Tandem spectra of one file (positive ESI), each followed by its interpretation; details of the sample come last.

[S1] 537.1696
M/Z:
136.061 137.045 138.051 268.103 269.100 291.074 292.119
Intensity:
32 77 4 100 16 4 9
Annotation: Composition C20H25N8O10+; not identified further. Elutes at 2.8 min.
Chance of each structure for C10H12N4O5 [2M+H]+: Inosine, O=c1nc[nH]c2c1ncn2C1OC(CO)C(O)C1O: 30%; something else: 70%

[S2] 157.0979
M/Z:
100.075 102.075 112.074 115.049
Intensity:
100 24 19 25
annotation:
[C5H10NO+] - [C6H10NO+] [C4H7N2O2+]
Annotation: C7H13N2O2+; most likely C7H12N2O2 as [M+H]+. No structure assigned. Elutes at 3.7 min.
Chance of each structure for C7H12N2O2 [M+H]+: 1-(2-aminoacetyl)-5-methylpyrrolidin-3-one, CC1CC(=O)CN1C(=O)CN: 10%; something else: 90%

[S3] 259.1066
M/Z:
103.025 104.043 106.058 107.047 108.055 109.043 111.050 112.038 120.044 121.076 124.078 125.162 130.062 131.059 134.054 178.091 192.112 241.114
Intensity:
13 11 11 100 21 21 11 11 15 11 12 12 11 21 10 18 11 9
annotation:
- - - [C7H7O+] - - - [C5H6NO2+] [C7H6NO+] [C7H9N2+] - - - [C8H7N2+] - - - -
Annotation: Composition C14H15N2O3+; not identified further. This ion alone may not settle the call. Elutes at 4.6 min.

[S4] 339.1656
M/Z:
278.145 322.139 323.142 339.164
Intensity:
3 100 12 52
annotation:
- [C15H20N3O5+] - [C15H23N4O5+ (precursor)]
Annotation: Composition C15H23N4O5+; not identified further. Elutes at 6.0 min.
Chance of each structure for C15H22N4O5 [M+H]+: Cc1cc2nc(NC(N)=O)n(CC(O)C(O)C(O)CO)c2cc1C (in silico): 14%; something else: 86%

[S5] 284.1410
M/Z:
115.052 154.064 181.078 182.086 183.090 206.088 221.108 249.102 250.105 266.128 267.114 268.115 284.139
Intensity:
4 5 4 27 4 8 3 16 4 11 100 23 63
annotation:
- [C11H8N+] - - - - - [C16H13N2O+] - [C16H16N3O+] [C16H15N2O2+] - [C16H18N3O2+ (precursor)]
Annotation: C16H18N3O2+; most likely C16H17N3O2 as [M+H]+. No structure assigned. Class: Harmala alkaloids. Elutes at 6.5 min.
Chance of each structure for C16H17N3O2 [M+H]+: NC(=O)C(CCO)Cc1nccc2c1[nH]c1ccccc12 (in silico): 16%; something else: 84%

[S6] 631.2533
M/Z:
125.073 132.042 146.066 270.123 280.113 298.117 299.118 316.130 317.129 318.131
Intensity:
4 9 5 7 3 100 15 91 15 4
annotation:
- - - - - [C16H16N3O3+] - - - -
Annotation: Composition C32H35N6O8+; not identified further. Elutes at 6.7 min.

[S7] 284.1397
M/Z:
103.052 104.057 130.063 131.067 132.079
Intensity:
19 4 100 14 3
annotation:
[C3H7N2O2+] - [C9H8N+] - -
Annotation: Composition C16H18N3O2+; not identified further. Elutes at 8.6 min.

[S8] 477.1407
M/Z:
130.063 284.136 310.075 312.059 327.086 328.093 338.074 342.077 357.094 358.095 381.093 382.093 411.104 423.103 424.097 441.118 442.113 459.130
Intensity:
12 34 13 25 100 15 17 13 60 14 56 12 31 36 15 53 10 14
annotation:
- - - - [C18H15O6+] - - - [C19H17O7+] - [C21H17O7+] - [C22H19O8+] [C23H19O8+] - [C23H21O9+] - [C23H23O10+]
Annotation: C23H25O11+; most likely C23H24O11 as [M+H]+. No structure assigned. Elutes at 8.7 min.

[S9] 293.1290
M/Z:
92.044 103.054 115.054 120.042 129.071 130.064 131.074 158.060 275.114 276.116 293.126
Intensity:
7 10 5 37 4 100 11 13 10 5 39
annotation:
- [C8H7+] [C9H7+] - [C10H9+] [C9H8N+] - [C10H8NO+] [C18H15N2O+] - [C18H17N2O2+ (precursor)]
Annotation: C18H17N2O2+; most likely C18H16N2O2 as [M+H]+. No structure assigned. Elutes at 8.8 min.

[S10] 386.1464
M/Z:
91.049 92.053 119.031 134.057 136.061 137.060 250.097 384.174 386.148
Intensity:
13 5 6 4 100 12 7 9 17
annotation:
[C2H7N2O2+] - - - - [C8H9O2+] [C15H12N3O+] - [C18H20N5O5+ (precursor)]
Annotation: C18H20N5O5+; most likely C18H19N5O5 as [M+H]+. No structure assigned. Class: Purine nucleosides. Elutes at 8.9 min.
Chance of each structure for C18H19N5O5 [M+H]+: Cc1ccc(C(=O)OCC2OC(n3cnc4c(N)ncnc43)C(O)C2O)cc1: 13%; Nc1ncnc2c1ncn2C1OC(COC(=O)Cc2ccccc2)C(O)C1O: 10%; something else: 77%

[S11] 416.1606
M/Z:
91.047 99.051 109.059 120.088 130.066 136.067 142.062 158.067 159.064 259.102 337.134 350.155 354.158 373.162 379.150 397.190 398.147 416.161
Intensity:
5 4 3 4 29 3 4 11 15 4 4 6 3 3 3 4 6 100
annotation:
- - [C2H9N2O3+] - - - - - [C7H11O4+] - [C20H18FN2O2+] - [C20H21FN3O2+] - - - [C21H21FN3O4+] [C21H23FN3O5+ (precursor)]
Annotation: Best formula C21H22FN3O5 as [M+H]+; not identified further. Elutes at 9.0 min.

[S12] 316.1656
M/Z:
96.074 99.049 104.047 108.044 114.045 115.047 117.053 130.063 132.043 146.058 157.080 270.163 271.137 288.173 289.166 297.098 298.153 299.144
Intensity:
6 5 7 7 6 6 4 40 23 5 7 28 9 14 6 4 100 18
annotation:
- - [C7H6N+] [C6H6NO+] - - [C5H9O3+] [C9H8N+] [C8H6NO+] [C9H8NO+] - - - - - - [C17H20N3O2+] -
Annotation: C17H22N3O3+; most likely C17H21N3O3 as [M+H]+. No structure assigned. Elutes at 9.5 min.
Chance of each structure for C17H21N3O3 [M+H]+: CC(C)CC1NC(=O)C2CC3(O)c4ccccc4NC3N2C1=O: 31%; something else: 69%

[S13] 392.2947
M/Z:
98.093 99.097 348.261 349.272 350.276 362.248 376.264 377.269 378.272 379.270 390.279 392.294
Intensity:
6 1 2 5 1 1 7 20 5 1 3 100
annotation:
- - - - - - [C26H34NO+] - - - - [C27H38NO+ (precursor)]
Annotation: Composition C27H38NO+; not identified further. This ion alone may not settle the call. Elutes at 11.9 min.

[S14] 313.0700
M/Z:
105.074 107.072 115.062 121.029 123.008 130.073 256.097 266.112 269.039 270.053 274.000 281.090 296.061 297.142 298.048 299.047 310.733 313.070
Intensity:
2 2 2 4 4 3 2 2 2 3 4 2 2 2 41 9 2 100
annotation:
- - - [C7H5O2+] - - - - - - - - - - - - - [C17H13O6+ (precursor)]
Annotation: C17H13O6+; most likely C17H12O6 as [M+H]+. No structure assigned. Elutes at 13.0 min.

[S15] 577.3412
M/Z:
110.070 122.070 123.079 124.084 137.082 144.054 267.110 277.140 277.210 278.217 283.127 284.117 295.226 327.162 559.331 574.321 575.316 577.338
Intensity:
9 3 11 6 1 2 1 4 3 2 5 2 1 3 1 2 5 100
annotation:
- [C6H8N3+] - - - - - - - - [C14H15N6O+] - - - [C31H40FN8O+] - - [C31H42FN8O2+ (precursor)]
Annotation: C31H42FN8O2+ fits the precursor and fragments; [M+H]+ of C31H41FN8O2. Structure not assigned. Elutes at 13.6 min.

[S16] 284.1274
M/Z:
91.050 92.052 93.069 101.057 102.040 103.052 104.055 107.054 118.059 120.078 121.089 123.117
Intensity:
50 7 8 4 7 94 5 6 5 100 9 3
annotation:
- - [C7H9+] - - [C8H7+] - - - - - -
Annotation: Composition C17H18NO3+; not identified further. Class: Carboxylic acids and derivatives. Elutes at 14.3 min.

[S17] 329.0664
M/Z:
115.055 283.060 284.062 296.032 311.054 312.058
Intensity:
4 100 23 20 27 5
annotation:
- [C16H11O5+] - - [C17H11O6+] -
Annotation: C17H13O7+; most likely C17H12O7 as [M+H]+. No structure assigned. Elutes at 15.0 min.

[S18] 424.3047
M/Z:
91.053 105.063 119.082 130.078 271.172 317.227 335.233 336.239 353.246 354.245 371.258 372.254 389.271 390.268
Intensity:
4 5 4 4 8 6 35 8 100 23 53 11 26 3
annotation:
[C7H7+] - - - - - [C24H31O+] - [C24H33O2+] [C23H32NO2+] [C24H35O3+] [C23H34NO3+] [C24H37O4+] -
Annotation: Composition C24H42NO5+; not identified further. Class: Steroids and steroid derivatives. Elutes at 15.1 min.

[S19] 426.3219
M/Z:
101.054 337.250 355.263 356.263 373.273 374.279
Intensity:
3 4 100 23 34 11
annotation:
- - [C24H35O2+] - [C24H37O3+] -
Annotation: Formula C24H40O5, ion [M+NH4]+. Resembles cholic acid (CC(CCC(=O)O)C1CCC2C3C(O)CC4CC(O)CCC4(C)C3CC(O)C12C) but not peak for peak; possibly an isomer. Class: Steroids and steroid derivatives. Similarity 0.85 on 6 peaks. Elutes at 16.5 min.

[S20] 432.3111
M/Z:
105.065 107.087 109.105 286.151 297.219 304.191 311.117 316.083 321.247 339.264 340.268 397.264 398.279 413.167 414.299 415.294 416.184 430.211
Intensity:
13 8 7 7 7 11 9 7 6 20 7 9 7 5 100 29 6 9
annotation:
- - - - [C21H29O+] [C18H26NO3+] - - - [C24H35O+] - - - - [C26H40NO3+] - - -
Annotation: Composition C26H42NO4+; not identified further. Elutes at 17.4 min.

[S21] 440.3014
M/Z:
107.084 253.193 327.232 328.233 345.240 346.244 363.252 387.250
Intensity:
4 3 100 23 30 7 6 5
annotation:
[C8H11+] - [C22H31O2+] - [C22H33O3+] - [C22H35O4+] [C24H35O4+]
Annotation: C24H42NO6+; most likely C24H38O6 as [M+NH4]+. No structure assigned. Elutes at 17.6 min.

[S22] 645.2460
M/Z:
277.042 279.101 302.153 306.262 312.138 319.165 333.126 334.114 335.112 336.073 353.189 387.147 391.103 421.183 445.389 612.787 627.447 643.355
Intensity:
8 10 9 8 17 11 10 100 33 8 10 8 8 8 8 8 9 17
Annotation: C34H34N6NaO6+; most likely C17H17N3O3 as [2M+Na]+. No structure assigned. This ion alone may not settle the call. Elutes at 18.5 min.

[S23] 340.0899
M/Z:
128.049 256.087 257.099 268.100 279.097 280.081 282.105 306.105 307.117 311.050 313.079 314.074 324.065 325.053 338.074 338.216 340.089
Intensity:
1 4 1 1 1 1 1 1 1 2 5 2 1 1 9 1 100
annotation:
- - - - [C14H16FN2OS+] [C14H15FNO2S+] [C13H14F2N3O2+] [C15H14F2N3O2+] - - [C14H15F2N2O2S+] [C13H14F2N3O2S+] - - - - [C15H16F2N3O2S+ (precursor)]
Annotation: Precursor ion composition C15H16F2N3O2S+; no structure assigned. Elutes at 19.3 min.

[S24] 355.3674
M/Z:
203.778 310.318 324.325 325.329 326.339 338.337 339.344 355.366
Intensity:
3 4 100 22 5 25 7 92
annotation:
- - [C21H42NO+] - [C21H44NO+] [C22H44NO+] - [C22H47N2O+ (precursor)]
Annotation: C22H47N2O+; most likely C22H46N2O as [M+H]+. No structure assigned. Elutes at 21.9 min.

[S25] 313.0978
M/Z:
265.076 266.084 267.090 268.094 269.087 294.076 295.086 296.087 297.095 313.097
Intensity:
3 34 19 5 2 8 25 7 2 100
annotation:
- - [C19H11N2+] - - - [C20H11N2O+] - - [C20H13N2O2+ (precursor)]
Annotation: C20H13N2O2+; most likely C20H12N2O2 as [M+H]+. No structure assigned. Elutes at 23.6 min.
Chance of each structure for C20H12N2O2 [M+H]+: 5,8-dihydroquinolino[4,3-b]acridine-6,13-dione, O=c1c2ccccc2[nH]c2cc3c(=O)[nH]c4ccccc4c3cc12: 19%; 5,12-dihydroquinolino[4,3-j]phenanthridine-6,13-dione, O=c1[nH]c2ccccc2c2cc3c(=O)[nH]c4ccccc4c3cc12: 13%; O=c1[nH]c2ccccc2c2c1c(=O)[nH]c1c3ccccc3ccc12: 10%; Quinacridone, O=c1c2ccccc2[nH]c2cc3c(=O)c4ccccc4[nH]c3cc12: 7%; 5,13-dihydroquinolino[2,3-a]acridine-8,14-dione, O=c1c2ccccc2[nH]c2c1ccc1[nH]c3ccccc3c(=O)c12: 4%; something else: 47%

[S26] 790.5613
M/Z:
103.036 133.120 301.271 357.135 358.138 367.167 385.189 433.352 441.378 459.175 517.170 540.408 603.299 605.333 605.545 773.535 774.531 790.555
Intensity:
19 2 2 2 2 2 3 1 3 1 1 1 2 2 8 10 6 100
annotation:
- [C7H17O2+] [C18H37O3+] - - - - - - - - - - - - [C42H78O10P+] [C41H77NO10P+] [C42H81NO10P+ (precursor)]
Annotation: Level 3: PS 36:1 | C42H80NO10P | [M+H]+. Elutes at 26.4 min.

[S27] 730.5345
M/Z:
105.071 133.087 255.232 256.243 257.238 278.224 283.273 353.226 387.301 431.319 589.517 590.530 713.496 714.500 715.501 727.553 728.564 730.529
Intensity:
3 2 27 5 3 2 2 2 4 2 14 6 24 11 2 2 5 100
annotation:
[C8H9+] - [C16H31O2+] - - - - - - - [C38H69O4+] - - - - - - [C40H77NO8P+ (precursor)]
Annotation: PE 35:2, C40H76NO8P, [M+H]+; phosphatidylethanolamine by its class-specific fragments. Elutes at 28.1 min.

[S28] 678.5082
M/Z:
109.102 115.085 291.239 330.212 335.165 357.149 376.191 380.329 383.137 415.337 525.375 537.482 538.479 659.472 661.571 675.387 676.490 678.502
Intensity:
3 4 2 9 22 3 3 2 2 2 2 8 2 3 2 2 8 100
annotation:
[C8H13+] - - - - - - [C20H47NO3P+] - [C24H47O5+] - [C34H65O4+] [C33H64NO4+] - - - - [C36H73NO8P+ (precursor)]
Annotation: Fragments are those of a phosphatidylethanolamine. Mass fits PE 31:0, C36H72NO8P, as [M+H]+. Elutes at 28.4 min.

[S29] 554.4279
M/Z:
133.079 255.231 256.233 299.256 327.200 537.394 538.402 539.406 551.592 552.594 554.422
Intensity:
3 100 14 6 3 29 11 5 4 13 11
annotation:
- [C16H31O2+] - [C18H35O3+] - [C28H57O9+] - - - - [C28H60NO9+ (precursor)]
Annotation: C28H60NO9+; most likely C28H56O9 as [M+NH4]+. No structure assigned. Elutes at 28.5 min.
Chance of each structure for C28H56O9 [M+NH4]+: CCCCCCCCCCCCCC(=O)OCCOCCOCCOCCOCCOCCOCCO: 50%; something else: 50%

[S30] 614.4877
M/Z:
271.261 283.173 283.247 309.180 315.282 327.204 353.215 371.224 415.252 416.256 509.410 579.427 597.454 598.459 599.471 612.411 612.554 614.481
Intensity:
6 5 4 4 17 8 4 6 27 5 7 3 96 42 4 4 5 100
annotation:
[C17H35O2+] [C12H27O7+] - - - - - [C16H35O9+] [C18H39O10+] - - - [C31H65O10+] - - - - [C31H68NO10+ (precursor)]
Annotation: C31H68NO10+; most likely C31H64O10 as [M+NH4]+. No structure assigned. Class: Organooxygen compounds. Elutes at 28.7 min.
Chance of each structure for C31H64O10 [M+NH4]+: CCCCCCCCCCCCCOCCOCCOCCOCCOCCOCCOCCOCCOCCO: 30%; CC(C)CCCCCCCCCCOCCOCCOCCOCCOCCOCCOCCOCCOCCO: 7%; CCCCCCCCCCC(C)COCCOCCOCCOCCOCCOCCOCCOCCOCCO: 6%; something else: 57%

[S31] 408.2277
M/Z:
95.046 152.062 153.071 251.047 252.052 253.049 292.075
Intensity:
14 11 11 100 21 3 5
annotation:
- - [C12H9+] [C12H12O4P+] - - -
Annotation: Tentative: Isodecyl diphenyl phosphate (C22H31O4P, [M+NH4]+), CC(C)CCCCCCCOP(=O)(Oc1ccccc1)Oc1ccccc1, or a close isomer. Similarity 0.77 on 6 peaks. Elutes at 29.6 min.

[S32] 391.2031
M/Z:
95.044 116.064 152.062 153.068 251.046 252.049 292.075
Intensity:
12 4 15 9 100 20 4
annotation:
- - - - [C12H12O4P+] - -
Annotation: C22H32O4P+; most likely C22H31O4P as [M+H]+. No structure assigned. Elutes at 29.8 min.
Chance of each structure for C22H31O4P [M+H]+: Isodecyl diphenyl phosphate, CC(C)CCCCCCCOP(=O)(Oc1ccccc1)Oc1ccccc1: 30%; decyl diphenyl phosphate, CCCCCCCCCCOP(=O)(Oc1ccccc1)Oc1ccccc1: 7%; 3-ethyloctan-3-yl diphenyl phosphate, CCCCCC(CC)(CC)OP(=O)(Oc1ccccc1)Oc1ccccc1: 5%; 3,7-dimethyloctyl diphenyl phosphate, CC(C)CCCC(C)CCOP(=O)(Oc1ccccc1)Oc1ccccc1: 3%; something else: 55%

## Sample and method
Sample origin: Bacteria (unidentified marine isolate)
Instrument: micrOTOF-Q II
Extract: ethyl acetate
Material: bacterial culture extract
Method: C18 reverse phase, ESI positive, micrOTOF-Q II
Insecticidal activity class: C
Medium: A1 liquid medium
Study: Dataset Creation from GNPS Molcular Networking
Tags: Marine, Bacteria
MassIVE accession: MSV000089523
